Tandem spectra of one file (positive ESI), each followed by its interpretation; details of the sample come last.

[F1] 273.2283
81.070 38
86.060 53 C4H8NO+
86.097 33
95.086 40
97.101 48 C7H13+
98.060 49 C5H8NO+
107.086 51 C8H11+
114.128 53 C7H16N+
121.101 32
128.082 999 C5H10N3O+
149.096 38
182.154 515 C11H20NO+
195.101 40
214.180 221 C12H24NO2+
224.176 319 C12H22N3O+
255.113 39
256.126 50
256.202 58 C13H26N3O2+
273.228 587 precursor
Annotation?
Likely formula C13H28N4O2 ([M+H]+, ion C13H29N4O2+). Elutes at 5.3 min.
Ranked candidates for C13H28N4O2 [M+H]+: 3-carbamimidamido-N-(2-methoxyheptyl)-2-methylpropanamide, CCCCCC(CNC(=O)C(C)CNC(=N)N)OC 21%; CCCCCC(CNC(=O)C(C)CNC=NN)OC 17%; something else 62%

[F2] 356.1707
84.045 151
86.097 999
89.060 142 C4H9O2+
93.070 184 C7H9+
95.050 131 C6H7O+
109.065 203 C7H9O+
119.086 171 C9H11+
132.102 407
149.097 146 C10H13O+
173.096 139 C12H13O+
177.092 139 C11H13O2+
187.111 152 C13H15O+
189.127 157 C13H17O+
197.129 326
205.123 145 C13H17O2+
215.107 160 C14H15O2+
229.123 245 C15H17O2+
231.139 140 C15H19O2+
233.117 191 C14H17O3+
243.172 304
247.133 275 C15H19O3+
257.118 270 C16H17O3+
261.113 173 C15H17O4+
261.149 140 C16H21O3+
275.128 661 C16H19O4+
275.163 211
279.123 151 C15H19O5+
285.149 129
293.139 493 C16H21O5+
303.123 519 C17H19O5+
303.159 268
321.097 186
321.133 909 C17H21O6+
321.171 411
339.144 705 C17H23O7+
339.181 186
What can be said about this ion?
Composition C17H26NO7+; not identified further. Elutes at 5.2 min.

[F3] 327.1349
86.097 56 C5H12N+
95.050 35 C6H7O+
96.045 53 C5H6NO+
105.070 36 C8H9+
107.086 33 C8H11+
109.065 50 C7H9O+
119.086 45 C9H11+
120.081 43 C8H10N+
121.065 33 C8H9O+
121.102 35 C9H13+
123.081 37 C8H11O+
125.060 33 C7H9O2+
137.060 34 C8H9O2+
137.097 33 C9H13O+
147.081 37 C10H11O+
154.084 90 C6H13NNaO2+
157.101 35 C12H13+
161.097 38 C11H13O+
163.076 40 C10H11O2+
169.087 32 C9H13O3+
175.075 32 C11H11O2+
175.112 30 C12H15O+
203.107 44
214.051 629 C7H13NNaO3S+
217.124 46
231.102 32 C9H20NaO3S+
235.133 37
245.117 94
249.111 36
263.128 67
291.123 69
291.159 40
292.126 43
309.133 65
310.136 50
327.136 999 precursor
What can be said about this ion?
Likely formula C13H24N2O4S ([M+Na]+, ion C13H24N2NaO4S+). Elutes at 5.0 min.

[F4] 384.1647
86.097 133
93.070 50 C7H9+
120.081 999
157.102 44 C12H13+
166.086 176 C9H12NO2+
171.117 53 C13H15+
191.118 356
203.107 54 C13H15O2+
215.107 52 C14H15O2+
217.122 47 C14H17O2+
219.114 133
229.122 84 C15H17O2+
231.139 45 C15H19O2+
237.123 47
241.121 44
243.101 71 C15H15O3+
257.116 129 C16H17O3+
259.133 64 C16H19O3+
261.113 61 C15H17O4+
275.128 89 C16H19O4+
285.112 95 C17H17O4+
285.143 94
289.108 60 C16H17O5+
303.122 207 C17H19O5+
303.158 120
307.118 47 C16H19O6+
313.144 46
321.133 178 C17H21O6+
321.170 53
331.117 149 C18H19O6+
331.154 136
349.128 332 C18H21O7+
349.165 173
367.138 253 C18H23O8+
367.177 67
384.169 60 precursor
What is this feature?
Composition C18H26NO8+; not identified further. Elutes at 5.0 min.

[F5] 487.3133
84.045 58 C4H6NO+
84.082 39
86.097 999 C5H12N+
102.055 49 C4H8NO2+
116.071 35
120.081 36
129.102 43 C6H13N2O+
132.102 50 C6H14NO2+
197.129 58 C10H17N2O2+
199.181 46 C11H23N2O+
215.139 328 C10H19N2O3+
243.134 430 C11H19N2O4+
245.186 268 C12H25N2O3+
257.149 42 C12H21N2O4+
356.216 59
Best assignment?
Likely formula C23H42N4O7 ([M+H]+, ion C23H43N4O7+). Elutes at 5.2 min.

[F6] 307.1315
79.055 33
81.070 33
97.102 62 C7H13+
125.096 999 C8H13O+
154.123 155 C9H16NO+
182.118 442 C10H16NO2+
289.108 42
289.142 39
Which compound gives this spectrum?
Likely formula C12H22N2O5S ([M+H]+, ion C12H23N2O5S+). Elutes at 5.2 min.
Ranked candidates for C12H22N2O5S [M+H]+: CCCCCC=CC(=O)NCC(=O)NCCS(=O)(=O)O (in silico) 18%; something else 82%

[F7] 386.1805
84.081 132
86.097 391
95.049 117 C6H7O+
105.070 113 C8H9+
109.065 128 C7H9O+
120.081 130
123.081 118 C8H11O+
173.096 121 C12H13O+
199.112 119 C14H15O+
201.127 112 C14H17O+
203.106 133
213.128 154 C15H17O+
217.122 139 C14H17O2+
231.138 127 C15H19O2+
241.122 153 C16H17O2+
243.139 117 C16H19O2+
245.116 223
259.133 285 C16H19O3+
263.128 121 C15H19O4+
269.117 160 C17H17O3+
277.144 240 C16H21O4+
287.128 303 C17H19O4+
287.164 148
291.123 136 C16H19O5+
305.102 124 C16H17O6+
305.138 563 C17H21O5+
305.175 139
309.134 161 C16H21O6+
315.123 164 C18H19O5+
315.160 136
323.149 342 C17H23O6+
333.133 479 C18H21O6+
333.170 187
351.144 999 C18H23O7+
351.181 150
369.154 450 C18H25O8+
Identity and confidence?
Composition C18H28NO8+; not identified further. Elutes at 5.3 min.

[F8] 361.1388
86.097 41 C5H12N+
178.086 102 C10H12NO2+
185.108 47 C12H13N2+
199.124 80 C13H15N2+
200.095 97
213.103 70 C13H13N2O+
227.118 134 C14H15N2O+
241.099 49
255.113 412 C15H15N2O2+
271.107 37
273.123 999 C15H17N2O3+
283.108 406 C16H15N2O3+
297.122 45
301.118 478 C16H17N2O4+
315.133 117 C17H19N2O4+
325.114 33
333.144 169 C17H21N2O5+
343.124 123
Identity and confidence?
Likely formula C18H20N2O6 ([M+H]+, ion C18H21N2O6+). Elutes at 5.3 min.
Ranked candidates for C18H20N2O6 [M+H]+: CC1=C(CCC(=O)O)C(=Cc2[nH]c(C=O)c(C)c2CCC(=O)O)NC1=O (in silico) 9%; Cc1c(-c2[nH]c(C=O)c(CCC(=O)O)c2C)[nH]c(C=O)c1CCC(=O)O (in silico) 3%; Cc1c(C=O)[nH]c(-c2[nH]c(C=O)c(C)c2CCC(=O)O)c1CCC(=O)O (in silico) 3%; something else 85%

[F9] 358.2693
86.097 999 C5H12N+
199.181 574 C11H23N2O+
227.175 187 C12H23N2O2+
245.186 53 C12H25N2O3+
305.138 35
323.112 44
323.149 39
What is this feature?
Likely formula C18H35N3O4 ([M+H]+, ion C18H36N3O4+). Elutes at 5.0 min.

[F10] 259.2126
84.045 125 C4H6NO+
86.097 235 C5H12N+
97.102 71 C7H13+
114.066 873 C4H8N3O+
114.128 253 C7H16N+
146.118 95 C7H16NO2+
168.138 999 C10H18NO+
200.164 312 C11H22NO2+
210.160 387 C11H20N3O+
227.085 58
242.186 85 C12H24N3O2+
259.213 780 precursor
Annotation?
Likely formula C12H26N4O2 ([M+H]+, ion C12H27N4O2+). Class: Carboxylic acids and derivatives. Elutes at 5.0 min.

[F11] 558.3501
84.045 65 C4H6NO+
84.081 111 C5H10N+
86.097 999 C5H12N+
87.100 47
116.071 46 C5H10NO2+
120.081 104 C8H10N+
129.103 108 C6H13N2O+
132.102 86 C6H14NO2+
136.076 72 C8H10NO+
141.103 35
157.134 50 C8H17N2O+
169.134 37
171.149 680 C9H19N2O+
183.113 81 C9H15N2O2+
183.149 37
185.129 49 C9H17N2O2+
185.165 120 C10H21N2O+
187.109 34
197.129 42 C10H17N2O2+
199.144 382 C10H19N2O2+
199.181 105 C11H23N2O+
201.123 728 C9H17N2O3+
213.159 41 C11H21N2O2+
215.103 81 C9H15N2O4+
215.140 68 C10H19N2O3+
227.176 39
229.119 366 C10H17N2O4+
243.134 79 C11H19N2O4+
245.187 78 C12H25N2O3+
314.171 827 C14H24N3O5+
328.186 141 C15H26N3O5+
342.202 44 C16H28N3O5+
356.218 30
360.213 63 C16H30N3O6+
399.261 179 C19H35N4O5+
427.254 122
What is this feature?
Likely formula C26H47N5O8 ([M+H]+, ion C26H48N5O8+). Elutes at 5.1 min.

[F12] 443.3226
84.081 52 C5H10N+
86.097 999 C5H12N+
120.081 107 C8H10N+
129.102 48 C6H13N2O+
132.102 72 C6H14NO2+
136.076 56 C8H10NO+
171.149 216 C9H19N2O+
185.165 388 C10H21N2O+
199.144 153 C10H19N2O2+
213.160 306 C11H21N2O2+
231.170 244 C11H23N2O3+
245.186 176 C12H25N2O3+
267.207 32
312.228 53 C16H30N3O3+
What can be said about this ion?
Likely formula C22H42N4O5 ([M+H]+, ion C22H43N4O5+). Elutes at 5.0 min.

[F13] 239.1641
85.029 369 C4H5O2+
89.060 184
91.055 157 C7H7+
93.070 166 C7H9+
95.050 160 C6H7O+
95.086 241 C7H11+
97.065 172 C6H9O+
99.044 135 C5H7O2+
105.070 240 C8H9+
107.086 172 C8H11+
109.065 221 C7H9O+
109.102 199 C8H13+
119.086 291 C9H11+
121.101 331 C9H13+
123.081 280 C8H11O+
133.101 346 C10H13+
135.081 172 C9H11O+
137.060 174 C8H9O2+
137.096 436 C9H13O+
147.081 285
147.117 185 C11H15+
151.075 166 C9H11O2+
151.111 198 C10H15O+
161.096 545 C11H13O+
163.111 192 C11H15O+
175.111 350 C12H15O+
179.107 485 C11H15O2+
181.086 181 C10H13O3+
181.122 999 C11H17O2+
193.086 137
193.122 514 C12H17O2+
203.106 308
207.138 232 C13H19O2+
221.117 599
221.151 180
239.163 886 precursor
Annotation?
Composition C14H23O3+; not identified further. Elutes at 5.3 min.

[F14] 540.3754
84.081 37
86.097 325 C5H12N+
98.060 37
120.081 72 C8H10N+
131.086 36
169.134 771 C9H17N2O+
185.165 111 C10H21N2O+
197.129 999 C10H17N2O2+
211.145 31
213.160 84 C11H21N2O2+
229.155 33
245.186 120 C12H25N2O3+
278.186 38
296.197 330 C15H26N3O3+
310.212 211 C16H28N3O3+
381.286 106 C20H37N4O3+
409.281 151 C21H37N4O4+
441.308 110 C22H41N4O5+
478.243 101
540.375 251 precursor
What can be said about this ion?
Likely formula C27H49N5O6 ([M+H]+, ion C27H50N5O6+). Elutes at 5.3 min.

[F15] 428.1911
84.081 141
86.097 551
104.107 126
109.065 92 C7H9O+
119.086 93 C9H11+
120.081 999
121.084 208
129.102 96
132.102 92
135.081 94 C9H11O+
147.080 88 C10H11O+
157.101 90 C12H13+
163.075 95 C10H11O2+
166.086 188 C9H12NO2+
175.087 115
177.103 182
178.105 111
223.109 123
235.108 482
259.133 92 C16H19O3+
287.128 124 C17H19O4+
301.143 146 C18H21O4+
311.128 132 C19H19O4+
319.154 99 C18H23O5+
329.139 222 C19H21O5+
333.134 102 C18H21O6+
347.112 125 C18H19O7+
347.149 347 C19H23O6+
357.132 117 C20H21O6+
365.160 232 C19H25O7+
375.105 106
375.144 330 C20H23O7+
375.181 91
393.116 123
393.156 408 C20H25O8+
411.169 199
Identity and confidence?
Composition C20H30NO9+; not identified further. Elutes at 5.0 min.

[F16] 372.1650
86.097 532
97.065 152 C6H9O+
107.086 149 C8H11+
109.065 153 C7H9O+
120.081 201
125.060 169 C7H9O2+
135.081 169 C9H11O+
159.117 158 C12H15+
165.092 190 C10H13O2+
177.091 167 C11H13O2+
191.107 188 C12H15O2+
201.127 156 C14H17O+
204.125 164
205.123 165 C13H17O2+
215.107 153 C14H15O2+
217.122 205 C14H17O2+
227.107 148 C15H15O2+
231.103 197 C14H15O3+
231.139 178 C15H19O2+
245.116 295
247.133 192 C15H19O3+
249.113 165 C14H17O4+
263.128 271 C15H19O4+
273.113 447 C16H17O4+
273.145 302
277.108 179 C15H17O5+
291.123 697 C16H19O5+
291.159 254
301.143 261
309.133 617 C16H21O6+
319.117 526 C17H19O6+
319.155 507
337.128 999 C17H21O7+
337.165 593
355.138 545 C17H23O8+
355.177 159
Identity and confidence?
Composition C17H26NO8+; not identified further. Elutes at 5.1 min.

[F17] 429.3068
86.097 999 C5H12N+
120.082 39
132.102 89 C6H14NO2+
157.134 184 C8H17N2O+
185.129 151 C9H17N2O2+
199.181 328 C11H23N2O+
203.139 114 C9H19N2O3+
227.175 182 C12H23N2O2+
245.186 118 C12H25N2O3+
298.212 55 C15H28N3O3+
Annotation?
Likely formula C21H40N4O5 ([M+H]+, ion C21H41N4O5+). Elutes at 5.2 min.

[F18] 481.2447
84.081 52 C5H10N+
86.097 250 C5H12N+
93.070 33
97.065 33
104.053 95
105.070 32
116.071 37
119.086 49 C9H11+
120.081 999 C8H10N+
123.081 37
129.102 78 C6H13N2O+
136.075 38
141.102 559 C7H13N2O+
163.113 37
166.086 95 C9H12NO2+
169.097 653 C8H13N2O2+
191.118 143 C11H15N2O+
219.114 82
255.132 31
271.146 31
313.155 296 C18H21N2O3+
316.166 182 C17H22N3O3+
324.188 37
368.216 33
445.186 37
481.245 181 precursor
What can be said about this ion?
Likely formula C26H32N4O5 ([M+H]+, ion C26H33N4O5+). Elutes at 5.3 min.
Ranked candidates for C26H32N4O5 [M+H]+: CC(NC(=O)C1CCCN1)C(=O)NC(Cc1ccccc1)C(=O)NC(Cc1ccccc1)C(=O)O (in silico) 22%; something else 78%

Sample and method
Source given for the study: environmental samples
Acquired on: Q Exactive
Preparation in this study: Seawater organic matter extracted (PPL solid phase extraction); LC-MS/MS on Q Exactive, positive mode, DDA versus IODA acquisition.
Method: IODA acquisition, positive mode
Material: seawater dissolved organic matter
Title: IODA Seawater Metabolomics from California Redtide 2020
